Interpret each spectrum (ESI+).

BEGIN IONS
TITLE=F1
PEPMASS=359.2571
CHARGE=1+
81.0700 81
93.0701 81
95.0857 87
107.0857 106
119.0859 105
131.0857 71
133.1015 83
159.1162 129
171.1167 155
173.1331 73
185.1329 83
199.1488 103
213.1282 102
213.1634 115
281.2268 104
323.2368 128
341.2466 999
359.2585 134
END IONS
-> The ion is C23H35O3+. Confidence 1.00. tR 5.8 min.
Peak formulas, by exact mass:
- 81.0700 C6H9+
- 93.0701 C7H9+
- 95.0857 C7H11+
- 107.0857 C8H11+
- 119.0859 C9H11+
- 131.0857 C10H11+
- 133.1015 C10H13+
- 159.1162 C12H15+
- 171.1167 C13H15+
- 173.1331 C13H17+
- 185.1329 C14H17+
- 199.1488 C15H19+
- 213.1634 C16H21+
- 281.2268 C21H29+
- 323.2368 C23H31O+
- 341.2466 C23H33O2+
- 359.2585 C23H35O3+ (precursor)

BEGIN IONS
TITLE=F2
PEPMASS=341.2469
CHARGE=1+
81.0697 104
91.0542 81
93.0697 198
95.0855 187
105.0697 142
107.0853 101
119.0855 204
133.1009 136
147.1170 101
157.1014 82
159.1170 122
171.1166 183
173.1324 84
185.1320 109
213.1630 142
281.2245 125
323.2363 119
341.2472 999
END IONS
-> The ion is C23H33O2+. Confidence 1.00. tR 5.8 min.
Peak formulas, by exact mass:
- 81.0697 C6H9+
- 91.0542 C7H7+
- 93.0697 C7H9+
- 95.0855 C7H11+
- 105.0697 C8H9+
- 107.0853 C8H11+
- 119.0855 C9H11+
- 133.1009 C10H13+
- 147.1170 C11H15+
- 157.1014 C12H13+
- 159.1170 C12H15+
- 171.1166 C13H15+
- 173.1324 C13H17+
- 185.1320 C14H17+
- 213.1630 C16H21+
- 323.2363 C23H31O+
- 341.2472 C23H33O2+ (precursor)

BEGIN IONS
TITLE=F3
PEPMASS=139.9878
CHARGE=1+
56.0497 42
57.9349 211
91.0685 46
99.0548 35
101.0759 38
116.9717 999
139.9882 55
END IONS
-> No confident match or formula. tR 5.8 min.

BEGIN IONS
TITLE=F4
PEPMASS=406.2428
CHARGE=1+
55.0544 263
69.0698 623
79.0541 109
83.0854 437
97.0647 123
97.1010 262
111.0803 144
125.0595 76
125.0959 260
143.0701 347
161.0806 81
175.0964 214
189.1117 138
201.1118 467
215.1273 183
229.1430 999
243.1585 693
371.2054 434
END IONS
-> C19H36NO8+; most likely C19H32O8 as [M+NH4]+. No structure assigned. Confidence 0.92. tR 5.9 min.
Peak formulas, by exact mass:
- 55.0544 C4H7+
- 69.0698 C5H9+
- 79.0541 C6H7+
- 83.0854 C6H11+
- 97.0647 C6H9O+
- 97.1010 C7H13+
- 111.0803 C7H11O+
- 125.0595 C7H9O2+
- 125.0959 C8H13O+
- 143.0701 C7H11O3+
- 161.0806 C7H13O4+
- 175.0964 C8H15O4+
- 189.1117 C9H17O4+
- 201.1118 C10H17O4+
- 215.1273 C11H19O4+
- 229.1430 C12H21O4+
- 243.1585 C13H23O4+
- 371.2054 C19H31O7+

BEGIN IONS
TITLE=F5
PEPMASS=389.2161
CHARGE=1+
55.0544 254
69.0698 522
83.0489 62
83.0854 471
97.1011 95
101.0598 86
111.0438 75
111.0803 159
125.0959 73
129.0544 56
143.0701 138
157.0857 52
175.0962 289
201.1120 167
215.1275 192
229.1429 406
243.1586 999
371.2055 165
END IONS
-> C19H33O8+; most likely C19H32O8 as [M+H]+. No structure assigned. Confidence 0.94. tR 5.9 min.
Peak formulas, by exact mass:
- 55.0544 C4H7+
- 69.0698 C5H9+
- 83.0489 C5H7O+
- 83.0854 C6H11+
- 97.1011 C7H13+
- 101.0598 C5H9O2+
- 111.0438 C6H7O2+
- 111.0803 C7H11O+
- 125.0959 C8H13O+
- 129.0544 C6H9O3+
- 143.0701 C7H11O3+
- 157.0857 C8H13O3+
- 175.0962 C8H15O4+
- 201.1120 C10H17O4+
- 215.1275 C11H19O4+
- 229.1429 C12H21O4+
- 243.1586 C13H23O4+
- 371.2055 C19H31O7+

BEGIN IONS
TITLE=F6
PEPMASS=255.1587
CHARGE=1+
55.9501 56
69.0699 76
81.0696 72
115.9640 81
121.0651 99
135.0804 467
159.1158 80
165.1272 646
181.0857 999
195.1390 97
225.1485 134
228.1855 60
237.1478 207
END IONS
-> C14H23O4+; most likely C14H22O4 as [M+H]+. No structure assigned. Confidence 0.94. tR 5.9 min.
Peak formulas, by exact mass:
- 69.0699 C5H9+
- 81.0696 C6H9+
- 121.0651 C8H9O+
- 135.0804 C9H11O+
- 159.1158 C12H15+
- 165.1272 C11H17O+
- 181.0857 C10H13O3+
- 225.1485 C13H21O3+
- 237.1478 C14H21O3+

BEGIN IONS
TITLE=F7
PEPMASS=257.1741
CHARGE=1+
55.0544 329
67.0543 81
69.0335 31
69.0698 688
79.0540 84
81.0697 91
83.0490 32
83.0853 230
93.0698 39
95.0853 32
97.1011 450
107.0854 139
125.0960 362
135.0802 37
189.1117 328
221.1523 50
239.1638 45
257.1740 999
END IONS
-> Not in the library, but it fragments like Azelaic acid (O=C(O)CCCCCCCC(=O)O) offset by +68.0626 = +C5H8. That gives C14H24O4 ([M+H]+). The link is tentative. tR 6.0 min.
Peak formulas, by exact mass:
- 55.0544 C4H7+
- 67.0543 C5H7+
- 69.0335 C4H5O+
- 69.0698 C5H9+
- 79.0540 C6H7+
- 81.0697 C6H9+
- 83.0490 C5H7O+
- 83.0853 C6H11+
- 93.0698 C7H9+
- 97.1011 C7H13+
- 107.0854 C8H11+
- 125.0960 C8H13O+
- 135.0802 C9H11O+
- 189.1117 C9H17O4+
- 239.1638 C14H23O3+
- 257.1740 C14H25O4+ (precursor)

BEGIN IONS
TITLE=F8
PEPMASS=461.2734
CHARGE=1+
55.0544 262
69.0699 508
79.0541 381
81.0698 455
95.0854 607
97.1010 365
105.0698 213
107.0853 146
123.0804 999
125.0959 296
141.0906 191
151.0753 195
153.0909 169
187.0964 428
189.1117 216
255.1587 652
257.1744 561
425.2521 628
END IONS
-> C23H41O9+; most likely C23H40O9 as [M+H]+. No structure assigned. Confidence 0.90. tR 6.0 min.
Peak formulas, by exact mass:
- 55.0544 C4H7+
- 69.0699 C5H9+
- 79.0541 C6H7+
- 81.0698 C6H9+
- 95.0854 C7H11+
- 97.1010 C7H13+
- 105.0698 C8H9+
- 107.0853 C8H11+
- 123.0804 C8H11O+
- 125.0959 C8H13O+
- 141.0906 C8H13O2+
- 151.0753 C9H11O2+
- 153.0909 C9H13O2+
- 187.0964 C9H15O4+
- 189.1117 C9H17O4+
- 255.1587 C14H23O4+
- 257.1744 C14H25O4+
- 425.2521 C23H37O7+

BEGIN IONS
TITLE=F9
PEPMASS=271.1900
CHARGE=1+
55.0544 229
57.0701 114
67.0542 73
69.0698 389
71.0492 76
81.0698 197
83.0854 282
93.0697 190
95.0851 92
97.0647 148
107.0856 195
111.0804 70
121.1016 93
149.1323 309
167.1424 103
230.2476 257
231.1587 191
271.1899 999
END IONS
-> The ion is C15H27O4+. Confidence 0.99. tR 6.0 min.
Chance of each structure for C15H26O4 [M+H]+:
- 1,5-dioxacycloheptadecane-6,17-dione, O=C1CCCCCCCCCCC(=O)OCCCO1: 0.11
- 2-methyl-1,4-dioxacyclohexadecane-5,16-dione, CC1COC(=O)CCCCCCCCCCC(=O)O1: 0.09
- 12-oxo-12-prop-2-enoxydodecanoic acid, C=CCOC(=O)CCCCCCCCCCC(=O)O: 0.06
- something else: 0.74
Peak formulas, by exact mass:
- 55.0544 C4H7+
- 57.0701 C4H9+
- 67.0542 C5H7+
- 69.0698 C5H9+
- 71.0492 C4H7O+
- 81.0698 C6H9+
- 83.0854 C6H11+
- 93.0697 C7H9+
- 95.0851 C7H11+
- 97.0647 C6H9O+
- 107.0856 C8H11+
- 111.0804 C7H11O+
- 121.1016 C9H13+
- 149.1323 C11H17+
- 167.1424 C11H19O+
- 231.1587 C12H23O4+
- 271.1899 C15H27O4+ (precursor)

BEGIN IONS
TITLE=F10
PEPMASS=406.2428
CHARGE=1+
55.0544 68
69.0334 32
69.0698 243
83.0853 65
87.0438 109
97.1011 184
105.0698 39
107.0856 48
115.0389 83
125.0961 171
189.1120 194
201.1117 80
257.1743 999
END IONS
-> C19H36NO8+; most likely C19H32O8 as [M+NH4]+. No structure assigned. Confidence 0.99. tR 6.0 min.
Chance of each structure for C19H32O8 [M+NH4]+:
- CC(C)(COC(=O)CCCCCCCC(=O)O)COC(=O)CCCC(=O)O (in silico): 0.18
- something else: 0.82
Peak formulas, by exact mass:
- 55.0544 C4H7+
- 69.0698 C5H9+
- 83.0853 C6H11+
- 87.0438 C4H7O2+
- 97.1011 C7H13+
- 107.0856 C8H11+
- 115.0389 C5H7O3+
- 125.0961 C8H13O+
- 189.1120 C9H17O4+
- 201.1117 C10H17O4+
- 257.1743 C14H25O4+

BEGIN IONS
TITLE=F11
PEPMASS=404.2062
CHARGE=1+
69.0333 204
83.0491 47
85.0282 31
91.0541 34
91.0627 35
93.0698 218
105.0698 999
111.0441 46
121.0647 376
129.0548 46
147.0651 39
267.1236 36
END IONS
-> C22H30NO6+; most likely C22H26O6 as [M+NH4]+. No structure assigned. Confidence 0.96. tR 6.0 min.
Chance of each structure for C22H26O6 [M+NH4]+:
- Cc1ccc(C2OC3COC(c4ccc(C)cc4)OC3C(C(O)CO)O2)cc1: 0.47
- Cc1ccc(C2OCC(C(O)C(O)C3COC(c4ccc(C)cc4)O3)O2)cc1: 0.09
- Cc1ccccc1C1OC2COC(c3ccccc3C)OC2C(C(O)CO)O1: 0.04
- Cc1ccc(C2OCC(C3OC(c4ccc(C)cc4)OC3C(O)CO)O2)cc1: 0.03
- something else: 0.37
Peak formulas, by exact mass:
- 69.0333 C4H5O+
- 83.0491 C5H7O+
- 93.0698 C7H9+
- 105.0698 C8H9+
- 111.0441 C6H7O2+
- 121.0647 C8H9O+
- 129.0548 C6H9O3+

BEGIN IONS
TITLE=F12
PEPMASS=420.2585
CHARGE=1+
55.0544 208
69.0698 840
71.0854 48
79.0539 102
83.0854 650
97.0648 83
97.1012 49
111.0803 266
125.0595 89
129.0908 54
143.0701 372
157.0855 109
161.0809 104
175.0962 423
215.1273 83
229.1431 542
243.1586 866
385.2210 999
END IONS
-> C20H38NO8+; most likely C20H34O8 as [M+NH4]+. No structure assigned. Confidence 0.99. tR 6.1 min.
Peak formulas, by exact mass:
- 55.0544 C4H7+
- 69.0698 C5H9+
- 71.0854 C5H11+
- 79.0539 C6H7+
- 83.0854 C6H11+
- 97.0648 C6H9O+
- 97.1012 C7H13+
- 111.0803 C7H11O+
- 125.0595 C7H9O2+
- 129.0908 C7H13O2+
- 143.0701 C7H11O3+
- 157.0855 C8H13O3+
- 161.0809 C7H13O4+
- 175.0962 C8H15O4+
- 215.1273 C11H19O4+
- 229.1431 C12H21O4+
- 243.1586 C13H23O4+
- 385.2210 C20H33O7+

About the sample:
Sample origin: Mus musculus
Mass spectrometer: Q Exactive
Material: blood serum
Genotype: Baat knockout
Extract: 70% methanol
Dataset: BAAT knockout mouse metabolome
